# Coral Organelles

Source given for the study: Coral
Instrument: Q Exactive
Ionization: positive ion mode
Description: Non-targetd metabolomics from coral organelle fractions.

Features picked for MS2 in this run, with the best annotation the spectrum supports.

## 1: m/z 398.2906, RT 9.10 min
79.054   50 C6H7+ / 81.070   69 C6H9+ / 91.054   84 C7H7+ / 93.070   66 C7H9+ / 105.070   53 C8H9+ / 107.085   34 C8H11+ / 117.070   71 C9H9+ / 119.086   51 C9H11+ / 129.070   40 C10H9+ / 131.086   98 C10H11+ / 133.101   35 C10H13+ / 141.070   54 C11H9+ / 143.086   56 C11H11+ / 145.101   90 C11H13+ / 159.081   35 C11H11O+ / 159.117   73 C12H15+ / 161.096   32 C11H13O+ / 169.101   100 C13H13+ / 187.112   95 C13H15O+ / 205.122   44 C13H17O2+ / 215.107   58 C14H15O2+ / 327.232   45 C22H31O2+
-> Ion formula C22H40NO5+; adduct and structure open.

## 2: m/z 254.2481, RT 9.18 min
79.054   3 C6H7+ / 81.070   6 C6H9+ / 82.065   3 / 83.049   2 / 83.086   5 C6H11+ / 85.101   1 / 86.060   1 / 93.070   4 C7H9+ / 95.086   7 C7H11+ / 96.081   2 / 97.065   1 / 97.101   3 C7H13+ / 107.086   3 C8H11+ / 109.101   3 C8H13+ / 121.101   3 C9H13+ / 123.117   1 / 135.117   2 C10H15+ / 183.175   1 C12H23O+ / 224.238   17 C15H30N+ / 236.238   13 C16H30N+ / 237.221   1 C16H29O+ / 254.248   100 C16H32NO+ precursor
-> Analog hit: SPB 17:1;O2 | [M+H-H2O]+ | delta -14.0157 | -CH2. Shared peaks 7, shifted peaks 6. That gives C16H32NO+. The link is tentative.

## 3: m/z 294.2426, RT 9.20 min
79.054   25 C6H7+ / 81.070   24 C6H9+ / 86.060   13 C4H8NO+ / 90.977   26 / 91.054   25 C7H7+ / 93.070   68 C7H9+ / 94.065   10 C6H8N+ / 95.049   12 C6H7O+ / 95.086   21 C7H11+ / 105.070   12 C8H9+ / 107.086   26 C8H11+ / 109.101   12 C8H13+ / 119.086   17 C9H11+ / 120.081   10 C8H10N+ / 121.101   21 C9H13+ / 133.101   10 C10H13+ / 158.964   12 / 163.148   28 C12H19+ / 236.097   16 / 276.203   12 / 276.232   51 C18H30NO+ / 294.242   100 C18H32NO2+ precursor
-> Ion formula C18H32NO2+; adduct and structure open.

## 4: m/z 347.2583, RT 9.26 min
79.054   26 C6H7+ / 81.070   40 C6H9+ / 91.054   39 C7H7+ / 93.070   58 C7H9+ / 95.049   19 C6H7O+ / 95.086   44 C7H11+ / 105.070   35 C8H9+ / 107.049   22 C7H7O+ / 107.086   26 C8H11+ / 109.101   19 C8H13+ / 117.070   23 C9H9+ / 119.086   34 C9H11+ / 121.102   25 C9H13+ / 131.086   31 C10H11+ / 133.101   31 C10H13+ / 135.117   21 C10H15+ / 137.096   22 C9H13O+ / 145.101   24 C11H13+ / 217.159   26 C15H21O+ / 311.237   22 C22H31O+ / 329.247   100 C22H33O2+ / 347.258   30 C22H35O3+ precursor
-> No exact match. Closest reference: 8-[3-oxo-2-[(E)-pent-2-enyl]cyclopenten-1-yl]octanoic acid, CCC=CCC1=C(CCCCCCCC(=O)O)CCC1=O ([M+H]+ 293.2111), shifted by +54.0470 (+C4H6). 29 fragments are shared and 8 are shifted. Likely C22H34O3, observed as [M+H]+. The formula is firmer than the structure.

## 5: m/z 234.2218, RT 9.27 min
79.055   4 C6H7+ / 81.070   7 C6H9+ / 82.065   8 C5H8N+ / 91.054   4 C7H7+ / 93.070   16 C7H9+ / 94.065   7 C6H8N+ / 95.073   7 / 95.086   14 C7H11+ / 97.101   3 C7H13+ / 105.070   5 C8H9+ / 107.085   6 C8H11+ / 108.081   3 C7H10N+ / 111.081   4 / 119.086   13 C9H11+ / 121.101   3 C9H13+ / 125.097   3 / 133.101   4 C10H13+ / 154.159   6 C10H20N+ / 177.164   3 C13H21+ / 184.074   4 / 210.951   3 / 234.222   100 C16H28N+ precursor
-> Ion formula C16H28N+; adduct and structure open.

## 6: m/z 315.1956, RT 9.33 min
79.054   20 C6H7+ / 81.070   18 C6H9+ / 91.054   24 C7H7+ / 93.070   15 C7H9+ / 95.086   17 C7H11+ / 97.065   100 C6H9O+ / 105.070   18 C8H9+ / 107.049   33 C7H7O+ / 109.065   23 C7H9O+ / 117.070   26 C9H9+ / 119.085   21 C9H11+ / 123.080   14 C8H11O+ / 129.070   19 C10H9+ / 131.085   25 C10H11+ / 149.096   63 C10H13O+ / 157.101   14 C12H13+ / 161.096   14 C11H13O+ / 185.096   21 C13H13O+ / 249.148   24 C15H21O3+ / 257.111   17 / 268.263   18 / 315.195   35 C20H27O3+ precursor
-> Ion formula C20H27O3+; adduct and structure open.

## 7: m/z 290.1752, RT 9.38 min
95.086   15 C7H11+ / 97.065   25 C6H9O+ / 99.044   16 C5H7O2+ / 99.080   13 C6H11O+ / 101.060   27 C5H9O2+ / 107.086   10 C8H11+ / 109.065   25 C7H9O+ / 111.044   13 C6H7O2+ / 113.060   17 C6H9O2+ / 121.101   15 C9H13+ / 123.080   26 C8H11O+ / 123.117   14 C9H15+ / 127.075   28 C7H11O2+ / 135.117   16 C10H15+ / 139.112   16 C9H15O+ / 167.106   17 C10H15O2+ / 169.086   83 C9H13O3+ / 185.117   13 C10H17O3+ / 227.128   27 / 242.248   17 / 244.170   100 C16H22NO+ / 290.175   65 C17H24NO3+ precursor
-> Ion formula C17H24NO3+; adduct and structure open.

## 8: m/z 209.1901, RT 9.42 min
81.070   7 C6H9+ / 83.086   15 C6H11+ / 84.960   15 / 85.065   5 C5H9O+ / 85.101   11 C6H13+ / 93.070   9 C7H9+ / 95.086   31 C7H11+ / 97.065   8 C6H9O+ / 97.101   5 C7H13+ / 107.086   19 C8H11+ / 109.101   19 C8H13+ / 111.081   9 C7H11O+ / 121.101   15 C9H13+ / 123.081   6 C8H11O+ / 125.096   37 C8H13O+ / 135.117   39 C10H15+ / 139.112   7 C9H15O+ / 151.148   5 C11H19+ / 153.127   71 C10H17O+ / 167.143   13 C11H19O+ / 191.180   11 C14H23+ / 209.190   100 C14H25O+ precursor
-> Ion formula C14H25O+; adduct and structure open.

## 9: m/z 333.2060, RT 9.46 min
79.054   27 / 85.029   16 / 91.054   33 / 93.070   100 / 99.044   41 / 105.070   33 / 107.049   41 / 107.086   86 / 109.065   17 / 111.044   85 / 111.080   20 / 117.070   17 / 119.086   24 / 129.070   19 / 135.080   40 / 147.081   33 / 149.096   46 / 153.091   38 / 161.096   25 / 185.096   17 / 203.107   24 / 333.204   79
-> Unassigned.

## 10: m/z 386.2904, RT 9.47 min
79.054   32 C6H7+ / 81.070   34 C6H9+ / 91.054   29 C7H7+ / 93.070   55 C7H9+ / 95.086   18 C7H11+ / 97.065   18 C6H9O+ / 105.070   17 C8H9+ / 107.086   29 C8H11+ / 109.065   14 C7H9O+ / 111.081   45 C7H11O+ / 117.070   32 C9H9+ / 119.086   24 C9H11+ / 121.101   27 C9H13+ / 133.101   17 C10H13+ / 137.060   29 C8H9O2+ / 139.075   100 C8H11O2+ / 143.086   13 C11H11+ / 157.086   21 C8H13O3+ / 161.096   54 C11H13O+ / 163.148   32 C12H19+ / 195.175   17 C13H23O+ / 301.217   34 C20H29O2+
-> Ion formula C21H40NO5+; adduct and structure open.

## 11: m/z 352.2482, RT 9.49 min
79.054   91 C6H7+ / 81.070   75 C6H9+ / 91.054   69 C7H7+ / 93.070   84 C7H9+ / 95.086   60 C7H11+ / 105.070   85 C8H9+ / 109.065   55 C7H9O+ / 109.101   77 C8H13+ / 119.086   100 C9H11+ / 131.086   43 C10H11+ / 133.101   44 C10H13+ / 137.060   99 C8H9O2+ / 137.096   57 C9H13O+ / 145.101   74 C11H13+ / 147.081   74 C10H11O+ / 147.117   65 C11H15+ / 161.096   51 C11H13O+ / 165.091   63 C10H13O2+ / 171.117   45 C13H15+ / 189.128   100 C13H17O+ / 215.143   40 / 299.200   77 C20H27O2+
-> Likely formula C20H30O4 ([M+NH4]+, ion C20H34NO4+).

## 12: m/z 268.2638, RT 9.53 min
81.070   9 C6H9+ / 83.086   6 C6H11+ / 90.977   13 / 93.057   6 / 93.070   6 C7H9+ / 95.086   9 C7H11+ / 97.101   4 C7H13+ / 107.086   4 C8H11+ / 109.101   3 C8H13+ / 111.080   2 C7H11O+ / 121.101   5 C9H13+ / 148.111   2 / 158.964   5 / 191.179   3 C14H23+ / 210.081   3 / 214.961   2 / 238.253   16 C16H32N+ / 242.191   5 / 244.206   2 / 250.254   8 C17H32N+ / 268.264   100 C17H34NO+ precursor
-> Ion formula C17H34NO+; adduct and structure open.

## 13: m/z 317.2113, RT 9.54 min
79.054   16 C6H7+ / 81.070   15 C6H9+ / 91.054   28 C7H7+ / 93.070   23 C7H9+ / 95.086   100 C7H11+ / 105.070   33 C8H9+ / 107.049   21 C7H7O+ / 109.101   16 C8H13+ / 117.070   17 C9H9+ / 119.086   39 C9H11+ / 129.070   15 C10H9+ / 133.101   17 C10H13+ / 137.096   13 C9H13O+ / 143.086   14 C11H11+ / 145.101   17 C11H13+ / 147.080   33 C10H11O+ / 147.117   13 C11H15+ / 161.096   23 C11H13O+ / 163.112   46 C11H15O+ / 165.091   18 C10H13O2+ / 299.201   13 C20H27O2+ / 317.211   32 C20H29O3+ precursor
-> Ion formula C20H29O3+; adduct and structure open.

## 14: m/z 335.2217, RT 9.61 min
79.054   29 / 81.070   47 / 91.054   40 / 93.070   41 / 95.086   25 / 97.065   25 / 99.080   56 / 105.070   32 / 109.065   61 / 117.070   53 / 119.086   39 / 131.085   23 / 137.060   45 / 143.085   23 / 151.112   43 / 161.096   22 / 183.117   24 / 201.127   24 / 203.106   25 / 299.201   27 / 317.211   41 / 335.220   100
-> Not annotated.

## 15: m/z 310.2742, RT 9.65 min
79.055   14 C6H7+ / 80.050   10 C5H6N+ / 81.070   100 C6H9+ / 83.086   10 C6H11+ / 86.060   59 C4H8NO+ / 91.055   12 C7H7+ / 93.070   19 C7H9+ / 95.086   50 C7H11+ / 105.070   13 C8H9+ / 107.086   18 C8H11+ / 109.101   25 C8H13+ / 119.086   12 C9H11+ / 121.101   18 C9H13+ / 123.117   18 C9H15+ / 131.086   13 C10H11+ / 133.101   14 C10H13+ / 135.117   17 C10H15+ / 145.101   14 C11H13+ / 159.117   12 C12H15+ / 179.179   15 C13H23+ / 274.253   14 C19H32N+ / 292.264   60 C19H34NO+
-> Ion formula C19H36NO2+; adduct and structure open.

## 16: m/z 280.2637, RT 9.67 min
77.915   3 / 79.054   5 C6H7+ / 81.070   12 C6H9+ / 83.050   4 C5H7O+ / 83.086   7 C6H11+ / 90.977   4 / 91.054   4 C7H7+ / 95.049   3 C6H7O+ / 95.086   14 C7H11+ / 97.065   5 C6H9O+ / 101.060   7 / 109.101   5 C8H13+ / 121.102   5 C9H13+ / 123.081   5 C8H11O+ / 144.070   4 / 239.090   3 / 250.254   5 C17H32N+ / 262.252   5 / 278.210   4 / 280.263   100 C18H34NO+ precursor
-> Ion formula C18H34NO+; adduct and structure open.

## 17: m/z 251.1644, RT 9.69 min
81.070   7 C6H9+ / 95.086   22 C7H11+ / 107.086   5 C8H11+ / 119.085   4 / 121.101   4 C9H13+ / 123.081   6 C8H11O+ / 131.086   5 C10H11+ / 133.101   4 / 139.076   4 / 145.101   6 C11H13+ / 147.117   4 / 159.117   7 C12H15+ / 163.076   4 / 165.091   4 / 177.091   5 C11H13O2+ / 177.164   7 C13H21+ / 187.148   17 C14H19+ / 193.084   52 / 205.159   17 C14H21O+ / 215.143   51 C15H19O+ / 233.154   100 C15H21O2+ / 251.164   31 C15H23O3+ precursor
-> Likely formula C15H22O3 ([M+H]+, ion C15H23O3+).

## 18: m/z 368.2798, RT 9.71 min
99.044   100 C5H7O2+ / 309.206   16 C18H29O4+ / 368.280   16 C21H38NO4+ precursor
-> Ion formula C21H38NO4+; adduct and structure open.

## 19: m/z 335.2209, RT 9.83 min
79.054   7 C6H7+ / 81.070   13 C6H9+ / 91.054   10 C7H7+ / 93.070   15 C7H9+ / 95.086   12 C7H11+ / 105.070   9 C8H9+ / 107.086   7 C8H11+ / 109.065   8 C7H9O+ / 109.101   8 C8H13+ / 111.044   6 / 117.070   8 C9H9+ / 119.086   10 C9H11+ / 123.080   7 C8H11O+ / 131.085   8 C10H11+ / 133.101   7 C10H13+ / 135.080   7 C9H11O+ / 137.060   11 / 147.081   10 C10H11O+ / 165.091   8 / 299.200   9 / 317.210   11 / 335.220   100 C20H31O4+ precursor
-> C20H30O4, [M+H]+: 7-hydroxy-1,4a-dimethyl-9-oxo-7-propan-2-yl-2,3,4,4b,5,6,10,10a-octahydrophenanthrene-1-carboxylic acid or an isomer (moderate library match). CC(C)C1(O)C=C2C(=O)CC3C(C)(C(=O)O)CCCC3(C)C2CC1

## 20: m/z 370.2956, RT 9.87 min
99.044   100 C5H7O2+ / 311.222   14 C18H31O4+ / 370.295   22 C21H40NO4+ precursor
-> Ion formula C21H40NO4+; adduct and structure open.

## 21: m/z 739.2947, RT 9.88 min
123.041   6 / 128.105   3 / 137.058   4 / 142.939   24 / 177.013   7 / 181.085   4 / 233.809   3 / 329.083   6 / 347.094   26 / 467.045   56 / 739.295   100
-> Unknown.

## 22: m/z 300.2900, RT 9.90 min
81.070   8 C6H9+ / 83.086   9 C6H11+ / 89.060   19 / 93.070   5 C7H9+ / 95.086   12 C7H11+ / 97.065   4 / 97.101   4 / 107.086   5 C8H11+ / 109.101   13 C8H13+ / 121.101   5 C9H13+ / 123.080   4 / 133.086   13 / 149.132   5 C11H17+ / 188.143   4 / 252.269   13 C17H34N+ / 264.269   11 C18H34N+ / 265.216   6 / 281.713   5 / 282.279   100 C18H36NO+ / 283.176   8 / 295.217   4 / 300.290   15 C18H38NO2+ precursor
-> Likely formula C18H37NO2 ([M+H]+, ion C18H38NO2+).

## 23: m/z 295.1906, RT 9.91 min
81.070   8 C6H9+ / 90.977   17 / 95.086   5 C7H11+ / 109.065   4 C7H9O+ / 111.044   13 C6H7O2+ / 123.042   7 / 123.080   4 / 135.117   5 C10H15+ / 137.060   100 C8H9O2+ / 147.117   6 C11H15+ / 158.964   7 / 161.096   6 C11H13O+ / 175.112   5 C12H15O+ / 179.068   6 / 195.099   7 / 203.180   7 C15H23+ / 213.164   4 / 231.175   13 C16H23O+ / 237.110   15 / 249.185   12 C16H25O2+ / 277.180   37 C17H25O3+ / 295.190   18 C17H27O4+ precursor
-> Ion formula C17H27O4+; adduct and structure open.

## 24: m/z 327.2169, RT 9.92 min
81.070   12 C6H9+ / 93.070   6 C7H9+ / 95.086   10 C7H11+ / 107.086   5 C8H11+ / 109.101   6 C8H13+ / 111.044   13 C6H7O2+ / 121.101   8 C9H13+ / 123.042   12 / 123.080   5 C8H11O+ / 133.102   5 C10H13+ / 135.117   7 C10H15+ / 137.060   100 C8H9O2+ / 147.117   7 C11H15+ / 161.096   6 C11H13O+ / 175.112   5 C12H15O+ / 197.078   10 / 203.180   10 C15H23+ / 213.165   5 C16H21+ / 231.174   16 C16H23O+ / 249.185   15 C16H25O2+ / 277.180   82 C17H25O3+ / 295.191   39 C17H27O4+
-> Likely formula C18H30O5 ([M+H]+, ion C18H31O5+).
Chance of each structure for C18H30O5 [M+H]+: 11-(2-methoxy-3,4-dimethyl-5-oxofuran-2-yl)undecanoic acid, COC1(CCCCCCCCCCC(=O)O)OC(=O)C(C)=C1C: 0.41; COC(=O)CCCCCCCCCCC1(O)OC(=O)C(C)=C1C: 0.11; something else: 0.48

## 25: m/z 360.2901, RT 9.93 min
80.050   100 C5H6N+ / 81.070   5 C6H9+ / 95.086   7 C7H11+ / 97.065   5 C6H9O+ / 99.044   4 / 107.085   3 / 109.101   4 / 113.060   5 C6H9O2+ / 121.101   3 / 123.080   4 C8H11O+ / 137.096   3 / 360.291   90 C23H38NO2+ precursor
-> Likely formula C23H38NO2 ([M]+, ion C23H38NO2+).
